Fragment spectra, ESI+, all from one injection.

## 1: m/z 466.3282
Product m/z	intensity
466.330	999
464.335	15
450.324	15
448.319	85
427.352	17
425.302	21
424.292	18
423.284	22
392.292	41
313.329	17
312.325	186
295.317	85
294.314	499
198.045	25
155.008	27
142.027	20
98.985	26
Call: C23H49NO6P+; most likely C23H48NO6P as [M+H]+. No structure assigned. Class: Glycerophospholipids. Confidence 0.94. Retention 8.6 min.
Annotated peaks: 98.985 = H4O4P+; 155.008 = C3H8O5P+; 294.314 = C20H40N+; 312.325 = C20H42NO+; 392.292 = C20H43NO4P+; 423.284 = C21H44O6P+; 425.302 = C21H46O6P+; 448.319 = C23H47NO5P+; 466.330 = C23H49NO6P+ precursor
Possible structures for C23H48NO6P [M+H]+ (probability): CCCCCCCCC=CCCCCCCCCNCCOP(=O)(O)OCC(O)CO (in silico) (9%); other (91%)

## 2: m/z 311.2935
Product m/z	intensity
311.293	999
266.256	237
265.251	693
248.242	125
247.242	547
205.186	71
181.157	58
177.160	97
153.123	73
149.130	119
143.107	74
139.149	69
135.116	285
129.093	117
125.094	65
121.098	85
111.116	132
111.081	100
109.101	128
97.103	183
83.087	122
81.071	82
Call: C20H39O2+; most likely C20H38O2 as [M+H]+. No structure assigned. Class: Fatty Acyls. Confidence 0.94. Retention 10.3 min.
Annotated peaks: 81.071 = C6H9+; 109.101 = C8H13+; 111.081 = C7H11O+; 111.116 = C8H15+; 125.094 = C8H13O+; 135.116 = C10H15+; 143.107 = C8H15O2+; 149.130 = C11H17+; 181.157 = C12H21O+; 247.242 = C18H31+; 265.251 = C18H33O+; 311.293 = C20H39O2+ precursor

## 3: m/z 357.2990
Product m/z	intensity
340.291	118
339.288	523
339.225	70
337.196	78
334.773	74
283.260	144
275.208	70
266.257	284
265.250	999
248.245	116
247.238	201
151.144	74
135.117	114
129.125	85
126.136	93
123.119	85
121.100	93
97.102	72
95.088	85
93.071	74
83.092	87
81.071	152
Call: C21H41O4+; most likely C21H40O4 as [M+H]+. No structure assigned. Class: Glycerolipids. Confidence 0.94. Retention 9.8 min.
Annotated peaks: 81.071 = C6H9+; 93.071 = C7H9+; 97.102 = C7H13+; 121.100 = C9H13+; 129.125 = C8H17O+; 135.117 = C10H15+; 247.238 = C18H31+; 265.250 = C18H33O+; 283.260 = C18H35O2+; 339.288 = C21H39O3+

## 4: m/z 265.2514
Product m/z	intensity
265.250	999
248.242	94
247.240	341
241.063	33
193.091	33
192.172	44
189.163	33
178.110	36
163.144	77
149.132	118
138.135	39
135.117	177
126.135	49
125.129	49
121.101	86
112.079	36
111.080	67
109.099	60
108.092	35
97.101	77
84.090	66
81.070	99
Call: Composition C18H33O+; not identified further. Confidence 0.98. Retention 8.4 min.
Annotated peaks: 81.070 = C6H9+; 97.101 = C7H13+; 111.080 = C7H11O+; 121.101 = C9H13+; 135.117 = C10H15+; 149.132 = C11H17+; 247.240 = C18H31+; 265.250 = C18H33O+ precursor

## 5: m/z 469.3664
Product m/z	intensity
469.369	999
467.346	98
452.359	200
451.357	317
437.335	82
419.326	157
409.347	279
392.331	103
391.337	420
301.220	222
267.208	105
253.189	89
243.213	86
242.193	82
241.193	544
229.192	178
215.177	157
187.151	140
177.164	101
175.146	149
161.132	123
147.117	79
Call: Composition C31H49O3+; not identified further. Class: Prenol lipids. Confidence 1.00. Retention 9.8 min.
Annotated peaks: 147.117 = C11H15+; 161.132 = C12H17+; 175.146 = C13H19+; 177.164 = C13H21+; 215.177 = C16H23+; 229.192 = C17H25+; 241.193 = C18H25+; 267.208 = C20H27+; 391.337 = C29H43+; 409.347 = C29H45O+; 419.326 = C30H43O+; 437.335 = C30H45O2+; 451.357 = C31H47O2+; 469.369 = C31H49O3+ precursor

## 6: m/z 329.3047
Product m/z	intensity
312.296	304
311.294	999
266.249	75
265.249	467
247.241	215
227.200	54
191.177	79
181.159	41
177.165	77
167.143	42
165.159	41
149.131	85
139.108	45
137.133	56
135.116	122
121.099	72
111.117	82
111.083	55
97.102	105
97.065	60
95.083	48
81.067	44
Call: C20H41O3+; most likely C20H40O3 as [M+H]+. No structure assigned. Class: Fatty Acyls. Confidence 0.97. Retention 10.3 min.
Annotated peaks: 95.083 = C7H11+; 97.065 = C6H9O+; 97.102 = C7H13+; 111.117 = C8H15+; 121.099 = C9H13+; 135.116 = C10H15+; 137.133 = C10H17+; 149.131 = C11H17+; 167.143 = C11H19O+; 227.200 = C14H27O2+; 247.241 = C18H31+; 265.249 = C18H33O+; 311.294 = C20H39O2+
Possible structures for C20H40O3 [M+H]+ (probability): ethyl 12-hydroxyoctadecanoate, CCCCCCC(O)CCCCCCCCCCC(=O)OCC (9%); ethyl 10-hydroxyoctadecanoate, CCCCCCCCC(O)CCCCCCCCC(=O)OCC (7%); ethyl 9-hydroxyoctadecanoate, CCCCCCCCCC(O)CCCCCCCC(=O)OCC (6%); other (78%)

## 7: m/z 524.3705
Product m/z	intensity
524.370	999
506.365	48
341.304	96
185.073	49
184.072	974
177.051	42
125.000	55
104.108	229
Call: Composition C26H55NO7P+; not identified further. Class: Glycerophospholipids. Confidence 1.00. Retention 8.6 min.
Annotated peaks: 104.108 = C5H14NO+; 125.000 = C2H6O4P+; 184.072 = C5H15NO4P+; 341.304 = C21H41O3+; 524.370 = C26H55NO7P+ precursor

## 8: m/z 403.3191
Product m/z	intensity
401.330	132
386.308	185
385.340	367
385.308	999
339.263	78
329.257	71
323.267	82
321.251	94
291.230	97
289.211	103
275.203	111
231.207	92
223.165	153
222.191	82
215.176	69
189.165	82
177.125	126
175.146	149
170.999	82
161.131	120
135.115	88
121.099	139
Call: Composition C26H43O3+; not identified further. Confidence 0.93. Retention 8.6 min.
Annotated peaks: 121.099 = C9H13+; 135.115 = C10H15+; 161.131 = C12H17+; 175.146 = C13H19+; 177.125 = C12H17O+; 215.176 = C16H23+; 231.207 = C17H27+; 291.230 = C19H31O2+; 339.263 = C24H35O+; 385.308 = C26H41O2+

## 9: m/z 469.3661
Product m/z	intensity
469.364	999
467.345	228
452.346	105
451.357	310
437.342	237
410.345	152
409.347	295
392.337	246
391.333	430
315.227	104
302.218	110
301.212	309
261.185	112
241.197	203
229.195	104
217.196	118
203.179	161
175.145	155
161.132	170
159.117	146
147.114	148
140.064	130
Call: Composition C31H49O3+; not identified further. Class: Prenol lipids. Confidence 0.91. Retention 9.9 min.
Annotated peaks: 147.114 = C11H15+; 159.117 = C12H15+; 161.132 = C12H17+; 203.179 = C15H23+; 229.195 = C17H25+; 261.185 = C17H25O2+; 301.212 = C20H29O2+; 315.227 = C21H31O2+; 391.333 = C29H43+; 409.347 = C29H45O+; 437.342 = C30H45O2+; 451.357 = C31H47O2+; 469.364 = C31H49O3+ precursor
Possible structures for C31H48O3 [M+H]+ (probability): methyl betulonate, C=C(C)C1CCC2(C(=O)OC)CCC3(C)C(CCC4C5(C)CCC(=O)C(C)(C)C5CCC43C)C12 (22%); other (78%)

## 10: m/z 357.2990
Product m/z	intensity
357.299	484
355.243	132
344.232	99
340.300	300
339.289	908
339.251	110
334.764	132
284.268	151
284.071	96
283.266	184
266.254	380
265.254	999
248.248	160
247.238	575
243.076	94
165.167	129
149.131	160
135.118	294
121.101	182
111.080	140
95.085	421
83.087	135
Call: Composition C21H41O4+; not identified further. Confidence 0.99. Retention 9.6 min.
Annotated peaks: 83.087 = C6H11+; 95.085 = C7H11+; 111.080 = C7H11O+; 121.101 = C9H13+; 135.118 = C10H15+; 149.131 = C11H17+; 247.238 = C18H31+; 265.254 = C18H33O+; 339.289 = C21H39O3+; 357.299 = C21H41O4+ precursor

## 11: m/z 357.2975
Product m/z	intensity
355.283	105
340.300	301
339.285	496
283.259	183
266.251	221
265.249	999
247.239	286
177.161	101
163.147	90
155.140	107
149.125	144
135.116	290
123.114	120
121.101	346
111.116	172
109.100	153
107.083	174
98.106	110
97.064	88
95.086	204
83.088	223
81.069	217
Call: [M+H]+ of C21H40O4. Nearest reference: MG 18:1; the fit is partial. (monoacylglycerol). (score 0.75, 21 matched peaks). Retention 9.7 min.
Annotated peaks: 81.069 = C6H9+; 95.086 = C7H11+; 97.064 = C6H9O+; 107.083 = C8H11+; 109.100 = C8H13+; 111.116 = C8H15+; 121.101 = C9H13+; 135.116 = C10H15+; 163.147 = C12H19+; 247.239 = C18H31+; 265.249 = C18H33O+; 283.259 = C18H35O2+; 339.285 = C21H39O3+

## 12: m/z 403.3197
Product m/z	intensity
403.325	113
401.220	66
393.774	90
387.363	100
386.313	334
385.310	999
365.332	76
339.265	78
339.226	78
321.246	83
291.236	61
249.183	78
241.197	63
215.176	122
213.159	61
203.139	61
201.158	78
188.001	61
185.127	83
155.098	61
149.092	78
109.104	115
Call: Composition C26H43O3+; not identified further. Confidence 0.96. Retention 8.6 min.
Annotated peaks: 249.183 = C16H25O2+; 339.265 = C24H35O+; 385.310 = C26H41O2+
Possible structures for C26H42O3 [M+H]+ (probability): CC(C)CCCC(C)C1CCC2C3=C(CCC21C)C1(C)CCC(O)CC1C(=O)O3 (15%); other (85%)

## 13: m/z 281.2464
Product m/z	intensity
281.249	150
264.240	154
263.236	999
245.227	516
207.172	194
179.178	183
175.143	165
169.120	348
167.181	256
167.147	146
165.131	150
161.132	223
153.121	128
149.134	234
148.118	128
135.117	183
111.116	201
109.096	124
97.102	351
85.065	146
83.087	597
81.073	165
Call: Composition C18H33O2+; not identified further. Confidence 0.96. Retention 9.8 min.
Annotated peaks: 85.065 = C5H9O+; 97.102 = C7H13+; 111.116 = C8H15+; 135.117 = C10H15+; 169.120 = C10H17O2+; 179.178 = C13H23+; 207.172 = C14H23O+; 245.227 = C18H29+; 263.236 = C18H31O+; 281.249 = C18H33O2+ precursor

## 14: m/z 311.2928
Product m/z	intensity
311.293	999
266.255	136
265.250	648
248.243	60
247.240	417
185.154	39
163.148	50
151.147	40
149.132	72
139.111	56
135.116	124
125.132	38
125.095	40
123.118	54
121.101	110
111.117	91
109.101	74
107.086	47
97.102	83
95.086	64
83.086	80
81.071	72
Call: FA 18:1 ethyl ester, C20H38O2, [M+H]+ (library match). Compound class: fatty acid ester. Retention 10.3 min.
Annotated peaks: 83.086 = C6H11+; 95.086 = C7H11+; 97.102 = C7H13+; 107.086 = C8H11+; 109.101 = C8H13+; 111.117 = C8H15+; 121.101 = C9H13+; 123.118 = C9H15+; 125.095 = C8H13O+; 125.132 = C9H17+; 135.116 = C10H15+; 139.111 = C9H15O+; 149.132 = C11H17+; 151.147 = C11H19+; 163.148 = C12H19+; 185.154 = C11H21O2+; 247.240 = C18H31+; 265.250 = C18H33O+; 311.293 = C20H39O2+ precursor

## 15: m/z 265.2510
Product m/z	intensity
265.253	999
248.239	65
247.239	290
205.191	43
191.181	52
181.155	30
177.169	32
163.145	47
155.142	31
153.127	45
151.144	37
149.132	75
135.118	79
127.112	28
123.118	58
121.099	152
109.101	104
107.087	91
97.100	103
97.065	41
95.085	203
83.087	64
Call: Best ion formula, uncertain: C18H33O+. Confidence 0.80. Retention 8.4 min.
Annotated peaks: 83.087 = C6H11+; 95.085 = C7H11+; 97.065 = C6H9O+; 97.100 = C7H13+; 109.101 = C8H13+; 121.099 = C9H13+; 127.112 = C8H15O+; 149.132 = C11H17+; 153.127 = C10H17O+; 155.142 = C10H19O+; 163.145 = C12H19+; 247.239 = C18H31+; 265.253 = C18H33O+ precursor

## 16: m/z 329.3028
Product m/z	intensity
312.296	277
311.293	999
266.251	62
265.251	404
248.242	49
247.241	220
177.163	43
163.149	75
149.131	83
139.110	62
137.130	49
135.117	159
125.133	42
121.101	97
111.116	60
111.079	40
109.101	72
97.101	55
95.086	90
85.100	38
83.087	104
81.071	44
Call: C20H41O3+; most likely C20H40O3 as [M+H]+. No structure assigned. Class: Fatty Acyls. Confidence 1.00. Retention 10.3 min.
Annotated peaks: 81.071 = C6H9+; 95.086 = C7H11+; 97.101 = C7H13+; 109.101 = C8H13+; 111.116 = C8H15+; 121.101 = C9H13+; 125.133 = C9H17+; 135.117 = C10H15+; 137.130 = C10H17+; 139.110 = C9H15O+; 149.131 = C11H17+; 177.163 = C13H21+; 247.241 = C18H31+; 265.251 = C18H33O+; 311.293 = C20H39O2+
Possible structures for C20H40O3 [M+H]+ (probability): ethyl 12-hydroxyoctadecanoate, CCCCCCC(O)CCCCCCCCCCC(=O)OCC (9%); ethyl 10-hydroxyoctadecanoate, CCCCCCCCC(O)CCCCCCCCC(=O)OCC (7%); ethyl 9-hydroxyoctadecanoate, CCCCCCCCCC(O)CCCCCCCC(=O)OCC (6%); other (78%)

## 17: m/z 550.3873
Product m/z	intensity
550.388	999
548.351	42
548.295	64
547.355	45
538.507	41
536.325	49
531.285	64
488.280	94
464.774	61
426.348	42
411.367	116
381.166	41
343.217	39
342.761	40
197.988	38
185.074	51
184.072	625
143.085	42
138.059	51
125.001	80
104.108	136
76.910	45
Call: lysophosphatidylcholine; LPC 20:1; C28H56NO7P; [M+H]+. Retention 8.6 min.
Annotated peaks: 104.108 = C5H14NO+; 125.001 = C2H6O4P+; 143.085 = C11H11+; 184.072 = C5H15NO4P+; 550.388 = C28H57NO7P+ precursor

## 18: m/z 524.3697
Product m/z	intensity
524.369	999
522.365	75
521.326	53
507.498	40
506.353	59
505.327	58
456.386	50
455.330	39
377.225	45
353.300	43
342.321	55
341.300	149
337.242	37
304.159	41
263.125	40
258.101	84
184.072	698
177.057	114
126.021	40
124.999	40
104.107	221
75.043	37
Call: Fragments are those of a lysophosphatidylcholine. Mass fits LPC 18:0, C26H54NO7P, as [M+H]+. Retention 8.7 min.
Annotated peaks: 75.043 = C3H7O2+; 104.107 = C5H14NO+; 124.999 = C2H6O4P+; 184.072 = C5H15NO4P+; 263.125 = C15H19O4+; 341.300 = C21H41O3+; 353.300 = C22H41O3+; 506.353 = C26H53NO6P+

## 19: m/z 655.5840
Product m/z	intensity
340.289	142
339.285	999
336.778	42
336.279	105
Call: Composition C38H80NaO6+; not identified further. Confidence 0.91. Retention 10.1 min.

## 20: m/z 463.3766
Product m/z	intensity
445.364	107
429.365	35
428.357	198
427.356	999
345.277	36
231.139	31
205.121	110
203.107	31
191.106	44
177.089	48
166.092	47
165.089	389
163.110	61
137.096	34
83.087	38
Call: Composition C29H51O4+; not identified further. Class: Prenol lipids. Confidence 1.00. Retention 10.1 min.
Annotated peaks: 163.110 = C11H15O+; 165.089 = C10H13O2+; 177.089 = C11H13O2+; 191.106 = C12H15O2+; 205.121 = C13H17O2+; 427.356 = C29H47O2+; 445.364 = C29H49O3+

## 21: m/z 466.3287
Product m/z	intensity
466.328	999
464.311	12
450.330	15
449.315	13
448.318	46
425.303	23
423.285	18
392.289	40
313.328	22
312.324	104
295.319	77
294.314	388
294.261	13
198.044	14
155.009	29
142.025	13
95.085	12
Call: C23H49NO6P+; most likely C23H48NO6P as [M+H]+. No structure assigned. Class: Glycerophospholipids. Confidence 0.95. Retention 8.6 min.
Annotated peaks: 155.009 = C3H8O5P+; 294.314 = C20H40N+; 312.324 = C20H42NO+; 392.289 = C20H43NO4P+; 423.285 = C21H44O6P+; 425.303 = C21H46O6P+; 448.318 = C23H47NO5P+; 466.328 = C23H49NO6P+ precursor
Possible structures for C23H48NO6P [M+H]+ (probability): CCCCCCCCC=CCCCCCCCCNCCOP(=O)(O)OCC(O)CO (in silico) (9%); other (91%)

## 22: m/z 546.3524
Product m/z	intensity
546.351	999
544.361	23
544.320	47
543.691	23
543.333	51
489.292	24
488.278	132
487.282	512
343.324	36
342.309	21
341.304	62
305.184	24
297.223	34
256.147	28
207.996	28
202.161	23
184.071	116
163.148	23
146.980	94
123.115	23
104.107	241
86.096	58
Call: Level 3: C26H54NO7P | [M+Na]+ | LPC 18:0 or isomer. Compound class: lysophosphatidylcholine. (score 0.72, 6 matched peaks). Retention 8.4 min.
Annotated peaks: 86.096 = C5H12N+; 104.107 = C5H14NO+; 146.980 = C2H5NaO4P+; 341.304 = C21H41O3+; 487.282 = C23H45NaO7P+; 546.351 = C26H54NNaO7P+ precursor

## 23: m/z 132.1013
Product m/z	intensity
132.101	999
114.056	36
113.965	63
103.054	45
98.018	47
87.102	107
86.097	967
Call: C6H14NO2+; most likely C6H13NO2 as [M+H]+. No structure assigned. Class: Carboxylic acids and derivatives. Confidence 0.97. Retention 8.5 min.
Annotated peaks: 86.097 = C5H12N+; 132.101 = C6H14NO2+ precursor
Possible structures for C6H13NO2 [M+H]+ (probability): 2-(propylamino)propanoic acid, CCCNC(C)C(=O)O (7%); Leucine, CC(C)CC(N)C(=O)O (7%); other (86%)

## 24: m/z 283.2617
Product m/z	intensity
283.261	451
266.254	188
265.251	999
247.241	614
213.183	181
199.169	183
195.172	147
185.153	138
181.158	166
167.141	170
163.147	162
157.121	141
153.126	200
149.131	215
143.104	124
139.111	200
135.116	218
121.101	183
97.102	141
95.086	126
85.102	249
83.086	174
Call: Composition C18H35O2+; not identified further. Confidence 1.00. Retention 8.4 min.
Annotated peaks: 83.086 = C6H11+; 85.102 = C6H13+; 95.086 = C7H11+; 97.102 = C7H13+; 121.101 = C9H13+; 135.116 = C10H15+; 139.111 = C9H15O+; 143.104 = C8H15O2+; 149.131 = C11H17+; 153.126 = C10H17O+; 157.121 = C9H17O2+; 167.141 = C11H19O+; 181.158 = C12H21O+; 185.153 = C11H21O2+; 195.172 = C13H23O+; 199.169 = C12H23O2+; 213.183 = C13H25O2+; 247.241 = C18H31+; 265.251 = C18H33O+; 283.261 = C18H35O2+ precursor

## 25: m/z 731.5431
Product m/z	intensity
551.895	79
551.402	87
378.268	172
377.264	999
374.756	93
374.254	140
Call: Composition C42H76NaO8+; not identified further. Confidence 0.99. Retention 9.1 min.

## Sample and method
Source: Mus musculus
Mass spectrometer: maXis
Strain: C57Bl/6
Method: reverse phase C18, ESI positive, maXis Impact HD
Extract: ethanol-water (9:1)
Material: feces
Treatment: high-fat diet
Time: 5 months
Health: FVB, NASH driven HCC
Antibiotics: none
Title: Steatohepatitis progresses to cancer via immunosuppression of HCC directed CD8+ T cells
